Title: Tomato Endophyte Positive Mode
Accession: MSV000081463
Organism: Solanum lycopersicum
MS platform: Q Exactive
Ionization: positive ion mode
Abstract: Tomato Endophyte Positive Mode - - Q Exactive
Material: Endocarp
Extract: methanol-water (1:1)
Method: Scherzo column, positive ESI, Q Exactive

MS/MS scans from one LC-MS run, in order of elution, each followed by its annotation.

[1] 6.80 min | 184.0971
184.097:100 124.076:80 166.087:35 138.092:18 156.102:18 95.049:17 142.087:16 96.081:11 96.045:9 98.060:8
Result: The ion is C9H14NO3+.
Annotated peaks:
- 95.049 C6H7O+ (loss of C3H7NO2)
- 96.045 C5H6NO+ (loss of C4H8O2)
- 96.081 C6H10N+ (loss of C3H4O3)
- 98.060 C5H8NO+ (loss of C4H6O2)
- 124.076 C7H10NO+ (loss of C2H4O2)
- 138.092 C8H12NO+ (loss of CH2O2)
- 142.087 C7H12NO2+ (loss of C2H2O)
- 156.102 C8H14NO2+ (loss of CO)
- 166.087 C9H12NO2+ (loss of H2O)
- 184.097 precursor

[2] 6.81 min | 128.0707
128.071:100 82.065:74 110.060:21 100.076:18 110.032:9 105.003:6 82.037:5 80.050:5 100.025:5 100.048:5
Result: The ion is C6H10NO2+.
Annotated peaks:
- 80.050 C5H6N+ (loss of CH4O2)
- 82.065 C5H8N+ (loss of CH2O2)
- 100.076 C5H10NO+ (loss of CO)
- 110.060 C6H8NO+ (loss of H2O)
- 128.071 precursor

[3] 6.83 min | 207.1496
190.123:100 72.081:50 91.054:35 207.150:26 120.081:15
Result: Likely formula C12H18N2O ([M+H]+, ion C12H19N2O+).
Annotated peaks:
- 72.081 C4H10N+ (loss of C8H9NO)
- 91.054 C7H7+ (loss of C5H12N2O)
- 120.081 C8H10N+ (loss of C4H9NO)
- 190.123 C12H16NO+ (loss of NH3)
- 207.150 precursor
Ranked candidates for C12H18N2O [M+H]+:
- N-(4-aminobutyl)-2-phenylacetamide, NCCCCNC(=O)Cc1ccccc1 (in silico) (0.22)
- none of these (0.78)

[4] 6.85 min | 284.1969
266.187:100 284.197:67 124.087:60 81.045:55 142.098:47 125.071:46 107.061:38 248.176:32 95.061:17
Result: Likely formula C14H25N3O3 ([M+H]+, ion C14H26N3O3+).
Annotated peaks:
- 81.045 C4H5N2+
- 95.061 C5H7N2+ (loss of C9H19NO3)
- 107.061 C6H7N2+ (loss of C8H19NO3)
- 124.087 C6H10N3+ (loss of C8H16O3)
- 125.071 C6H9N2O+ (loss of C8H17NO2)
- 142.098 C6H12N3O+ (loss of C8H14O2)
- 248.176 C14H22N3O+ (loss of 2 H2O)
- 266.187 C14H24N3O2+ (loss of H2O)
- 284.197 precursor
Ranked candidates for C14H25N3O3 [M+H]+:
- CCCCCC(O)CC(=O)NC(CO)Cc1cnc[nH]1 (in silico) (0.07)
- CCC(O)CCCCC(=O)NC(CO)Cc1cnc[nH]1 (in silico) (0.03)
- O=C(CCCCCCCO)NC(CO)Cc1cnc[nH]1 (in silico) (0.03)
- none of these (0.87)

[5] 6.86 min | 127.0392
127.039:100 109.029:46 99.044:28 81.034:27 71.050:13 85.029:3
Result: The ion is C6H7O3+.
Annotated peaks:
- 71.050 C4H7O+ (loss of C2O2)
- 81.034 C5H5O+ (loss of CH2O2)
- 85.029 C4H5O2+ (loss of C2H2O)
- 99.044 C5H7O2+ (loss of CO)
- 109.029 C6H5O2+ (loss of H2O)
- 127.039 precursor

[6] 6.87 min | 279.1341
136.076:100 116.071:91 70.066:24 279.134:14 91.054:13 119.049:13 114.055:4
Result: [M+H]+ of tyrosyl-proline (C14H18N2O4); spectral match. C1CCN(C(=O)C(N)Cc2ccc(O)cc2)C1C(=O)O.
Annotated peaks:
- 70.066 C4H8N+ pyrrolinium (proline/pyrrolidine immonium)
- 91.054 C7H7+ benzyl/tropylium
- 114.055 C5H8NO2+ from *N1CCCC1C(=O)O
- 116.071 C5H10NO2+ from *N1CCCC1C(=O)O
- 119.049 C8H7O+ (loss of C6H12N2O3)
- 136.076 C8H10NO+ tyrosine immonium
- 279.134 precursor

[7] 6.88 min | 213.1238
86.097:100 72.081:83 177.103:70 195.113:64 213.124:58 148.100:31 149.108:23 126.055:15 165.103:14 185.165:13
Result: Likely formula C10H16N2O3 ([M+H]+, ion C10H17N2O3+).
Annotated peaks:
- 72.081 C4H10N+ (loss of C6H7NO3)
- 86.097 C5H12N+ (loss of C5H5NO3)
- 126.055 C6H8NO2+ (loss of C4H9NO)
- 148.100 C9H12N2+•
- 149.108 C9H13N2+ (loss of CH2O2 + H2O)
- 165.103 C9H13N2O+ (loss of CH4O2)
- 177.103 C10H13N2O+ (loss of 2 H2O)
- 195.113 C10H15N2O2+ (loss of H2O)
- 213.124 precursor
Ranked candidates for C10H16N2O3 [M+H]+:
- OCCc1cnc(CCO)c(CCO)n1 (in silico) (0.14)
- 2-[2,6-bis(2-hydroxyethyl)pyrimidin-4-yl]ethanol, OCCc1cc(CCO)nc(CCO)n1 (0.04)
- none of these (0.82)

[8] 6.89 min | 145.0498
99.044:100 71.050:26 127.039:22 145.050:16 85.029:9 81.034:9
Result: The ion is C6H9O4+.
Annotated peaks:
- 71.050 C4H7O+ (loss of C2H2O3)
- 81.034 C5H5O+ (loss of CH2O2 + H2O)
- 85.029 C4H5O2+ (loss of C2H4O2)
- 99.044 C5H7O2+ (loss of CH2O2)
- 127.039 C6H7O3+ (loss of H2O)
- 145.050 precursor

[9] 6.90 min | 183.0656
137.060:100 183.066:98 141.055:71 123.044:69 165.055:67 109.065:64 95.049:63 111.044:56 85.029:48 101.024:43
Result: Likely formula C9H10O4 ([M+H]+, ion C9H11O4+).
Annotated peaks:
- 85.029 C4H5O2+ (loss of C5H6O2)
- 95.049 C6H7O+ (loss of C3H4O3)
- 101.024 C4H5O3+ (loss of C5H6O)
- 109.065 C7H9O+ (loss of C2H2O3)
- 111.044 C6H7O2+ (loss of C3H4O2)
- 123.044 C7H7O2+ (loss of C2H4O2)
- 137.060 C8H9O2+ (loss of CH2O2)
- 141.055 C7H9O3+ (loss of C2H2O)
- 165.055 C9H9O3+ (loss of H2O)
- 183.066 precursor
Ranked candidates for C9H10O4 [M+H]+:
- Hydroxyphenyllactic acid, O=C(O)C(O)Cc1ccc(O)cc1 (0.15)
- 2-(2,6-dioxooxan-4-yl)but-2-enal, CC=C(C=O)C1CC(=O)OC(=O)C1 (0.05)
- none of these (0.80)

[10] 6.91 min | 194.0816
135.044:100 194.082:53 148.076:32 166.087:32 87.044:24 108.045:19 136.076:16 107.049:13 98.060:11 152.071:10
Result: The ion is C10H12NO3+.
Annotated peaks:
- 87.044 C4H7O2+ (loss of C6H5NO)
- 98.060 C5H8NO+ (loss of C5H4O2)
- 107.049 C7H7O+ (loss of C3H5NO2)
- 108.045 C6H6NO+ (loss of C4H6O2)
- 135.044 C8H7O2+ (loss of C2H5NO)
- 136.076 C8H10NO+ (loss of C2H2O2)
- 148.076 C9H10NO+ (loss of CH2O2)
- 152.071 C8H10NO2+ (loss of C2H2O)
- 166.087 C9H12NO2+ (loss of CO)
- 194.082 precursor

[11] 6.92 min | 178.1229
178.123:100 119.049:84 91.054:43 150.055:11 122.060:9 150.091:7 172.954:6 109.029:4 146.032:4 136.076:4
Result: The ion is C11H16NO+.
Annotated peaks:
- 91.054 C7H7+ (loss of C4H9NO)
- 119.049 C8H7O+ (loss of C3H9N)
- 122.060 C7H8NO+ (loss of C4H8)
- 136.076 C8H10NO+ (loss of C3H6)
- 150.091 C9H12NO+ (loss of C2H4)
- 178.123 precursor

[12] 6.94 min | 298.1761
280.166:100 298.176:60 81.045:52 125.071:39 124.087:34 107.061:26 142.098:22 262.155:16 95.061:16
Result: Likely formula C14H23N3O4 ([M+H]+, ion C14H24N3O4+).
Annotated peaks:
- 81.045 C4H5N2+
- 95.061 C5H7N2+
- 107.061 C6H7N2+ (loss of C8H17NO4)
- 124.087 C6H10N3+ (loss of C8H14O4)
- 125.071 C6H9N2O+ (loss of C8H15NO3)
- 142.098 C6H12N3O+ (loss of C8H12O3)
- 262.155 C14H20N3O2+ (loss of 2 H2O)
- 280.166 C14H22N3O3+ (loss of H2O)
- 298.176 precursor
Ranked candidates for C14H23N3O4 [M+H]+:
- O=C(O)CCCCCCC(=O)NC(CO)Cc1cnc[nH]1 (in silico) (0.17)
- none of these (0.83)

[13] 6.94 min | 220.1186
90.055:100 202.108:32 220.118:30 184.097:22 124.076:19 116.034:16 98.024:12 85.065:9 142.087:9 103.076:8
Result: [M+H]+ of pantothenic acid (C9H17NO5); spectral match. C(O)(C(=O)NCCC(=O)O)C(C)(C)CO.
Annotated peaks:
- 85.065 C5H9O+ (loss of C4H9NO4)
- 90.055 C3H8NO2+ (loss of C6H10O3)
- 98.024 C4H4NO2+ (loss of C5H14O3)
- 103.076 C5H11O2+ from *C(O)C(C)(C)CO
- 116.034 C4H6NO3+ from *C(=O)NCCC(=O)O
- 124.076 C7H10NO+ (loss of C2H8O4)
- 142.087 C7H12NO2+ (loss of C2H6O3)
- 184.097 C9H14NO3+ (loss of 2 H2O)
- 202.108 C9H16NO4+ (loss of H2O)
- 220.118 precursor

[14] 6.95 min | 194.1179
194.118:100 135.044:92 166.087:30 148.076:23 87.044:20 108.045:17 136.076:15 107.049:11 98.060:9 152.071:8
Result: Likely formula C11H15NO2 ([M+H]+, ion C11H16NO2+).
Annotated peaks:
- 87.044 C4H7O2+ (loss of C7H9N)
- 98.060 C5H8NO+ (loss of C6H8O)
- 107.049 C7H7O+ (loss of C4H9NO)
- 108.045 C6H6NO+ (loss of C5H10O)
- 135.044 C8H7O2+ (loss of C3H9N)
- 136.076 C8H10NO+ (loss of C3H6O)
- 148.076 C9H10NO+ (loss of C2H6O)
- 152.071 C8H10NO2+ (loss of C3H6)
- 166.087 C9H12NO2+ (loss of C2H4)
- 194.118 precursor
Ranked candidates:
- isoproterenol, CC(C)NCC(O)c1ccc(O)c(O)c1 as [M+H-H2O]+ (0.05)
- 2-phenyl-2-(propylamino)acetic acid, CCCNC(C(=O)O)c1ccccc1 as [M+H]+ (0.05)
- 2-phenyl-2-(propan-2-ylamino)acetic acid, CC(C)NC(C(=O)O)c1ccccc1 as [M+H]+ (0.03)
- none of these (0.87)

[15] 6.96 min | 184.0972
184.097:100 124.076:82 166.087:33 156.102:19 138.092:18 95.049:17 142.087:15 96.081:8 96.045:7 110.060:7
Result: The ion is C9H14NO3+.
Annotated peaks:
- 95.049 C6H7O+ (loss of C3H7NO2)
- 96.045 C5H6NO+ (loss of C4H8O2)
- 96.081 C6H10N+ (loss of C3H4O3)
- 110.060 C6H8NO+ (loss of C3H6O2)
- 124.076 C7H10NO+ (loss of C2H4O2)
- 138.092 C8H12NO+ (loss of CH2O2)
- 142.087 C7H12NO2+ (loss of C2H2O)
- 156.102 C8H14NO2+ (loss of CO)
- 166.087 C9H12NO2+ (loss of H2O)
- 184.097 precursor

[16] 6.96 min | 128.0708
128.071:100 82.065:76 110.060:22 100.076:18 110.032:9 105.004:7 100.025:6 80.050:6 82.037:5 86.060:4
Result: The ion is C6H10NO2+.
Annotated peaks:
- 80.050 C5H6N+ (loss of CH4O2)
- 82.065 C5H8N+ (loss of CH2O2)
- 86.060 C4H8NO+ (loss of C2H2O)
- 100.076 C5H10NO+ (loss of CO)
- 110.060 C6H8NO+ (loss of H2O)
- 128.071 precursor

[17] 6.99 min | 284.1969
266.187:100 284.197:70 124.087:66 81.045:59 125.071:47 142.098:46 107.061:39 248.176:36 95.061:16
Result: The ion is C14H26N3O3+.
Annotated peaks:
- 81.045 C4H5N2+
- 95.061 C5H7N2+ (loss of C9H19NO3)
- 107.061 C6H7N2+ (loss of C8H19NO3)
- 124.087 C6H10N3+ (loss of C8H16O3)
- 125.071 C6H9N2O+ (loss of C8H17NO2)
- 142.098 C6H12N3O+ (loss of C8H14O2)
- 248.176 C14H22N3O+ (loss of 2 H2O)
- 266.187 C14H24N3O2+ (loss of H2O)
- 284.197 precursor

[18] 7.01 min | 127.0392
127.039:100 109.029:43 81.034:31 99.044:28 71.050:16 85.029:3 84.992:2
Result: The ion is C6H7O3+.
Annotated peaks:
- 71.050 C4H7O+ (loss of C2O2)
- 81.034 C5H5O+ (loss of CH2O2)
- 84.992 C3HO3+ (loss of C3H6)
- 85.029 C4H5O2+ (loss of C2H2O)
- 99.044 C5H7O2+ (loss of CO)
- 109.029 C6H5O2+ (loss of H2O)
- 127.039 precursor

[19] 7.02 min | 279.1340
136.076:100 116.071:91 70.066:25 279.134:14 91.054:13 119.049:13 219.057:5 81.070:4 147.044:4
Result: [M+H]+ of tyrosyl-proline (C14H18N2O4); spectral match. NC(Cc1ccc(O)cc1)C(=O)N1CCCC1C(=O)O.
Annotated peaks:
- 70.066 C4H8N+ pyrrolinium (proline/pyrrolidine immonium)
- 91.054 C7H7+ benzyl/tropylium
- 116.071 C5H10NO2+ from *N1CCCC1C(=O)O
- 119.049 C8H7O+ (loss of C6H12N2O3)
- 136.076 C8H10NO+ tyrosine immonium
- 147.044 C9H7O2+ (loss of C5H12N2O2)
- 279.134 precursor

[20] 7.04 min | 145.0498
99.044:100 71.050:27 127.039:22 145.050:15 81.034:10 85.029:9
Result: The ion is C6H9O4+.
Annotated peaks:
- 71.050 C4H7O+ (loss of C2H2O3)
- 81.034 C5H5O+ (loss of CH2O2 + H2O)
- 85.029 C4H5O2+ (loss of C2H4O2)
- 99.044 C5H7O2+ (loss of CH2O2)
- 127.039 C6H7O3+ (loss of H2O)
- 145.050 precursor

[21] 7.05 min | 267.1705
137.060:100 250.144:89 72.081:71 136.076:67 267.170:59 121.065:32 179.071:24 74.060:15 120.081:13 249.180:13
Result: The ion is C14H23N2O3+.
Annotated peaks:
- 72.081 C4H10N+ (loss of C10H13NO3)
- 74.060 C3H8NO+ (loss of C11H15NO2)
- 120.081 C8H10N+ (loss of C6H13NO3)
- 121.065 C8H9O+ (loss of C6H14N2O2)
- 136.076 C8H10NO+ (loss of C6H13NO2)
- 137.060 C8H9O2+ (loss of C6H14N2O)
- 179.071 C10H11O3+ (loss of C4H12N2)
- 250.144 C14H20NO3+ (loss of NH3)
- 267.170 precursor

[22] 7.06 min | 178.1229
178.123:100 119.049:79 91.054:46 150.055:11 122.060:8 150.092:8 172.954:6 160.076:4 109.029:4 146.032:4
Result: The ion is C11H16NO+.
Annotated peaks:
- 91.054 C7H7+ (loss of C4H9NO)
- 119.049 C8H7O+ (loss of C3H9N)
- 122.060 C7H8NO+ (loss of C4H8)
- 150.092 C9H12NO+ (loss of C2H4)
- 178.123 precursor

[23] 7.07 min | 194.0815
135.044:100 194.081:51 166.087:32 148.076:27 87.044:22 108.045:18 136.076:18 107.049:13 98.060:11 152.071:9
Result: The ion is C10H12NO3+.
Annotated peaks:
- 87.044 C4H7O2+ (loss of C6H5NO)
- 98.060 C5H8NO+ (loss of C5H4O2)
- 107.049 C7H7O+ (loss of C3H5NO2)
- 108.045 C6H6NO+ (loss of C4H6O2)
- 135.044 C8H7O2+ (loss of C2H5NO)
- 136.076 C8H10NO+ (loss of C2H2O2)
- 148.076 C9H10NO+ (loss of CH2O2)
- 152.071 C8H10NO2+ (loss of C2H2O)
- 166.087 C9H12NO2+ (loss of CO)
- 194.081 precursor

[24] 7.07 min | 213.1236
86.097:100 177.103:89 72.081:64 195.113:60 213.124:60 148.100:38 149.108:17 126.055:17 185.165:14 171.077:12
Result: Likely formula C10H16N2O3 ([M+H]+, ion C10H17N2O3+).
Annotated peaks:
- 72.081 C4H10N+ (loss of C6H7NO3)
- 86.097 C5H12N+ (loss of C5H5NO3)
- 126.055 C6H8NO2+ (loss of C4H9NO)
- 148.100 C9H12N2+•
- 149.108 C9H13N2+ (loss of CH2O2 + H2O)
- 171.077 C7H11N2O3+ (loss of C3H6)
- 177.103 C10H13N2O+ (loss of 2 H2O)
- 195.113 C10H15N2O2+ (loss of H2O)
- 213.124 precursor
Ranked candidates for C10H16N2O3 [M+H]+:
- OCCc1cnc(CCO)c(CCO)n1 (in silico) (0.14)
- 2-[2,6-bis(2-hydroxyethyl)pyrimidin-4-yl]ethanol, OCCc1cc(CCO)nc(CCO)n1 (0.04)
- none of these (0.82)

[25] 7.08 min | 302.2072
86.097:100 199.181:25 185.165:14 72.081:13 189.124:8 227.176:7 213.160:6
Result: Likely formula C14H27N3O4 ([M+H]+, ion C14H28N3O4+).
Annotated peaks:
- 72.081 C4H10N+
- 86.097 C5H12N+
- 185.165 C10H21N2O+ (loss of C4H7NO3)
- 189.124 C8H17N2O3+ (loss of C6H11NO)
- 199.181 C11H23N2O+ (loss of C3H5NO3)
- 213.160 C11H21N2O2+ (loss of C3H7NO2)
- 227.176 C12H23N2O2+ (loss of C2H5NO2)

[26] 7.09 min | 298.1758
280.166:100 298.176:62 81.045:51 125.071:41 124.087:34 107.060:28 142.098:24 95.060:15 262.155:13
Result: Likely formula C14H23N3O4 ([M+H]+, ion C14H24N3O4+).
Annotated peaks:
- 81.045 C4H5N2+
- 95.060 C5H7N2+
- 107.060 C6H7N2+ (loss of C8H17NO4)
- 124.087 C6H10N3+ (loss of C8H14O4)
- 125.071 C6H9N2O+ (loss of C8H15NO3)
- 142.098 C6H12N3O+ (loss of C8H12O3)
- 262.155 C14H20N3O2+ (loss of 2 H2O)
- 280.166 C14H22N3O3+ (loss of H2O)
- 298.176 precursor
Ranked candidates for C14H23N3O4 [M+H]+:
- O=C(O)CCCCCCC(=O)NC(CO)Cc1cnc[nH]1 (in silico) (0.17)
- none of these (0.83)

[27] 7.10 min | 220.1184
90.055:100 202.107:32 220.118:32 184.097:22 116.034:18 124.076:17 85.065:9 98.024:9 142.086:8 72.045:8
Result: pantothenic acid, C9H17NO5, [M+H]+, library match (level 2). SMILES CC(C)(CO)C(O)C(=O)NCCC(=O)O.
Annotated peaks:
- 72.045 C3H6NO+ (loss of C6H12O4)
- 85.065 C5H9O+ (loss of C4H9NO4)
- 90.055 C3H8NO2+ (loss of C6H10O3)
- 98.024 C4H4NO2+ (loss of C5H14O3)
- 116.034 C4H6NO3+ from *C(=O)NCCC(=O)O
- 124.076 C7H10NO+ (loss of C2H8O4)
- 142.086 C7H12NO2+ (loss of C2H6O3)
- 184.097 C9H14NO3+ (loss of 2 H2O)
- 202.107 C9H16NO4+ (loss of H2O)
- 220.118 precursor

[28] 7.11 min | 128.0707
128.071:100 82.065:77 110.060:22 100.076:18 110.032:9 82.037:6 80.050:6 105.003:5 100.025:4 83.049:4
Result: The ion is C6H10NO2+.
Annotated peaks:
- 80.050 C5H6N+ (loss of CH4O2)
- 82.065 C5H8N+ (loss of CH2O2)
- 83.049 C5H7O+ (loss of CH3NO)
- 100.076 C5H10NO+ (loss of CO)
- 110.060 C6H8NO+ (loss of H2O)
- 128.071 precursor

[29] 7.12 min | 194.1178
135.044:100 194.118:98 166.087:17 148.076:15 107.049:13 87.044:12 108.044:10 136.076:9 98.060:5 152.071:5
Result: The ion is C11H16NO2+.
Annotated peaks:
- 87.044 C4H7O2+ (loss of C7H9N)
- 98.060 C5H8NO+ (loss of C6H8O)
- 107.049 C7H7O+ (loss of C4H9NO)
- 108.044 C6H6NO+ (loss of C5H10O)
- 135.044 C8H7O2+ (loss of C3H9N)
- 136.076 C8H10NO+ (loss of C3H6O)
- 148.076 C9H10NO+ (loss of C2H6O)
- 152.071 C8H10NO2+ (loss of C3H6)
- 166.087 C9H12NO2+ (loss of C2H4)
- 194.118 precursor
Ranked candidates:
- isoproterenol, CC(C)NCC(O)c1ccc(O)c(O)c1 as [M+H-H2O]+ (0.14)
- 2-phenyl-2-(propan-2-ylamino)acetic acid, CC(C)NC(C(=O)O)c1ccccc1 as [M+H]+ (0.06)
- (4-carboxyphenyl)methyl-trimethylazanium, C[N+](C)(C)Cc1ccc(C(=O)O)cc1 as [M]+ (0.05)
- 2-phenyl-2-(propylamino)acetic acid, CCCNC(C(=O)O)c1ccccc1 as [M+H]+ (0.04)
- none of these (0.71)

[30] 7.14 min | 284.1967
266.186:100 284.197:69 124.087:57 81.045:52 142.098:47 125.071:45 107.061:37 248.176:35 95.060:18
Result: The ion is C14H26N3O3+.
Annotated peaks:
- 81.045 C4H5N2+
- 95.060 C5H7N2+ (loss of C9H19NO3)
- 107.061 C6H7N2+ (loss of C8H19NO3)
- 124.087 C6H10N3+ (loss of C8H16O3)
- 125.071 C6H9N2O+ (loss of C8H17NO2)
- 142.098 C6H12N3O+ (loss of C8H14O2)
- 248.176 C14H22N3O+ (loss of 2 H2O)
- 266.186 C14H24N3O2+ (loss of H2O)
- 284.197 precursor
